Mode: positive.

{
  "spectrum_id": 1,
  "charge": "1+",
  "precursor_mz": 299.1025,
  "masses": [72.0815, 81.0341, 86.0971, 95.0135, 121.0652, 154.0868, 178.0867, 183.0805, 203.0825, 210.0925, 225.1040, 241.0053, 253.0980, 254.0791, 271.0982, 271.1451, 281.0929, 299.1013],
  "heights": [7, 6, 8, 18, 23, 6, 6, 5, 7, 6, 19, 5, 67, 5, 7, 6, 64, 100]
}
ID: Unknown. Elutes at 10.5 min.

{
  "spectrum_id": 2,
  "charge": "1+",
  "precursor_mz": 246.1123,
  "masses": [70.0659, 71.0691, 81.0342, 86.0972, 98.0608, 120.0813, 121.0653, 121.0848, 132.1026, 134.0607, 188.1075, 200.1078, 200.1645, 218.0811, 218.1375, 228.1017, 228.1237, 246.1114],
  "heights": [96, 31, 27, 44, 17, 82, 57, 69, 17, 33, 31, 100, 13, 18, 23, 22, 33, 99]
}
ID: Composition C14H16NO3+; not identified further. Elutes at 10.5 min.
Annotated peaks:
- 70.0659 C4H8N+ (C10H8O3 lost)
- 81.0342 C5H5O+ (C9H11NO2 lost)
- 98.0608 C5H8NO+ (C9H8O2 lost)
- 120.0813 C8H10N+ (C6H6O3 lost)
- 121.0653 C8H9O+ (C6H7NO2 lost)
- 134.0607 C8H8NO+ (C6H8O2 lost)
- 188.1075 C12H14NO+ (C2H2O2 lost)
- 200.1078 C13H14NO+ (CH2O2 lost)
- 246.1114 C14H16NO3+ (precursor)

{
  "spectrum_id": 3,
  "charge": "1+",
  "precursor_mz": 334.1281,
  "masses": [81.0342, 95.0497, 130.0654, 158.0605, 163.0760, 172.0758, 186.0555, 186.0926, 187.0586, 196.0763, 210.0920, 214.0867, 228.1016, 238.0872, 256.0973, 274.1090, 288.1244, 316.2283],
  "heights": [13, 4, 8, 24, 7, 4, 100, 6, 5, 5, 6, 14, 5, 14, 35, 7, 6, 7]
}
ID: Composition C17H20NO6+; not identified further. Elutes at 10.5 min.
Annotated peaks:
- 81.0342 C5H5O+
- 130.0654 C9H8N+
- 158.0605 C10H8NO+ (C7H12O5 lost)
- 163.0760 C10H11O2+ (C7H9NO4 lost)
- 172.0758 C11H10NO+ (C6H10O5 lost)
- 186.0555 C11H8NO2+ (C6H12O4 lost)
- 186.0926 C12H12NO+ (C5H8O5 lost)
- 196.0763 C13H10NO+ (C4H10O5 lost)
- 210.0920 C14H12NO+ (C3H8O5 lost)
- 214.0867 C13H12NO2+ (C4H8O4 lost)
- 238.0872 C15H12NO2+ (C2H8O4 lost)
- 256.0973 C15H14NO3+ (C2H6O3 lost)
- 274.1090 C15H16NO4+ (C2H4O2 lost)
- 288.1244 C16H18NO4+ (CH2O2 lost)

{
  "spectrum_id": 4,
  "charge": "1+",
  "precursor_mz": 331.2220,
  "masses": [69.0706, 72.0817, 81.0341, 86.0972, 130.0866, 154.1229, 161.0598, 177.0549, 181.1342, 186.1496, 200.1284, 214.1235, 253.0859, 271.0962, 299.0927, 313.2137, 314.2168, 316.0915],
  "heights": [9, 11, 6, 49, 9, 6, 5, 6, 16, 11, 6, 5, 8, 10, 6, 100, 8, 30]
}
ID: Best ion formula, uncertain: C16H31N2O5+. Elutes at 10.6 min.
Annotated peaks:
- 69.0706 C5H9+
- 72.0817 C4H10N+
- 81.0341 C5H5O+
- 86.0972 C5H12N+
- 130.0866 C6H12NO2+
- 154.1229 C9H16NO+ (C7H15NO4 lost)
- 161.0598 C10H9O2+ (C6H22N2O3 lost)
- 177.0549 C10H9O3+ (C6H22N2O2 lost)
- 181.1342 C10H17N2O+ (C6H14O4 lost)
- 186.1496 C10H20NO2+ (C6H11NO3 lost)
- 200.1284 C10H18NO3+ (C6H13NO2 lost)
- 214.1235 C14H16NO+ (C2H15NO4 lost)
- 313.2137 C16H29N2O4+ (H2O lost)

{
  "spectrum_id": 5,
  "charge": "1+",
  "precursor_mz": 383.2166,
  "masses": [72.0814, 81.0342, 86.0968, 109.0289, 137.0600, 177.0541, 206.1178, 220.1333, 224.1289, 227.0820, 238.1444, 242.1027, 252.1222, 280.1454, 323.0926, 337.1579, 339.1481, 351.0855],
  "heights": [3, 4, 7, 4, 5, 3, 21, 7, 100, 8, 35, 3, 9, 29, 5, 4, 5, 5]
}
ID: No confident match or formula. Elutes at 10.6 min.

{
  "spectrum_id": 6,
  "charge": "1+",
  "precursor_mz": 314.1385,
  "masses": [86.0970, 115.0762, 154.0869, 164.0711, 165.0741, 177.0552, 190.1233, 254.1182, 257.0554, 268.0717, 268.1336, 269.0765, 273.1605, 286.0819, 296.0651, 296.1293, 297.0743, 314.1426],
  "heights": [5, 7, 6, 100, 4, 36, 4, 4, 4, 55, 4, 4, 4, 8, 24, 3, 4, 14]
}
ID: Likely formula C18H19NO4 ([M+H]+, ion C18H20NO4+). Elutes at 10.6 min.
Annotated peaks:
- 86.0970 C5H12N+
- 115.0762 C6H11O2+ (C12H9NO2 lost)
- 154.0869 C8H12NO2+ (C10H8O2 lost)
- 164.0711 C9H10NO2+ (C9H10O2 lost)
- 177.0552 C10H9O3+ (C8H11NO lost)
- 268.1336 C17H18NO2+ (CH2O2 lost)
- 314.1426 C18H20NO4+ (precursor)

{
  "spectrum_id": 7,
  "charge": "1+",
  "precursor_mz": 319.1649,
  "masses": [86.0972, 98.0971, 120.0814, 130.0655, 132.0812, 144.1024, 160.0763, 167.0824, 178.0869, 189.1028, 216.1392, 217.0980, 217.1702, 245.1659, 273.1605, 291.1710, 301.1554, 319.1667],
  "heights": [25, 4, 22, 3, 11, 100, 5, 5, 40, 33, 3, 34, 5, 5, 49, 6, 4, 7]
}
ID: Likely formula C17H22N2O4 ([M+H]+, ion C17H23N2O4+). Class: Carboxylic acids and derivatives. Elutes at 10.7 min.
Annotated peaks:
- 86.0972 C5H12N+
- 98.0971 C6H12N+
- 120.0814 C8H10N+ (C9H13NO4 lost)
- 132.0812 C9H10N+ (C8H13NO4 lost)
- 144.1024 C7H14NO2+ (C10H9NO2 lost)
- 160.0763 C10H10NO+ (C7H13NO3 lost)
- 167.0824 C8H11N2O2+ (C9H12O2 lost)
- 178.0869 C10H12NO2+ (C7H11NO2 lost)
- 189.1028 C11H13N2O+ (C6H10O3 lost)
- 217.0980 C12H13N2O2+ (C5H10O2 lost)
- 217.1702 C14H21N2+ (C3H2O4 lost)
- 245.1659 C15H21N2O+ (C2H2O3 lost)
- 273.1605 C16H21N2O2+ (CH2O2 lost)
- 291.1710 C16H23N2O3+ (CO lost)
- 319.1667 C17H23N2O4+ (precursor)

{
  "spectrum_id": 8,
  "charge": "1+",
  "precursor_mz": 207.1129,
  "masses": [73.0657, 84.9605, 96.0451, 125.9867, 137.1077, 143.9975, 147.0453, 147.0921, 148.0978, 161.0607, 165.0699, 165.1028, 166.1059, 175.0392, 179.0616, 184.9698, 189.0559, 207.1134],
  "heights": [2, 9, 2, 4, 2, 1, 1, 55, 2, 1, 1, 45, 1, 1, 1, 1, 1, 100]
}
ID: Composition C11H15N2O2+; not identified further. Elutes at 10.7 min.
Annotated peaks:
- 137.1077 C8H13N2+ (C3H2O2 lost)
- 147.0921 C9H11N2+ (C2H4O2 lost)
- 165.1028 C9H13N2O+ (C2H2O lost)
- 207.1134 C11H15N2O2+ (precursor)

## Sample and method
Source given for the study: cereal vinegar sediment (food)
MS platform: Q Exactive HF-X
Sample metadata: extract: 80% methanol; method: positive mode, HSS T3, Q Exactive HF-X; material: cereal vinegar sediment
Data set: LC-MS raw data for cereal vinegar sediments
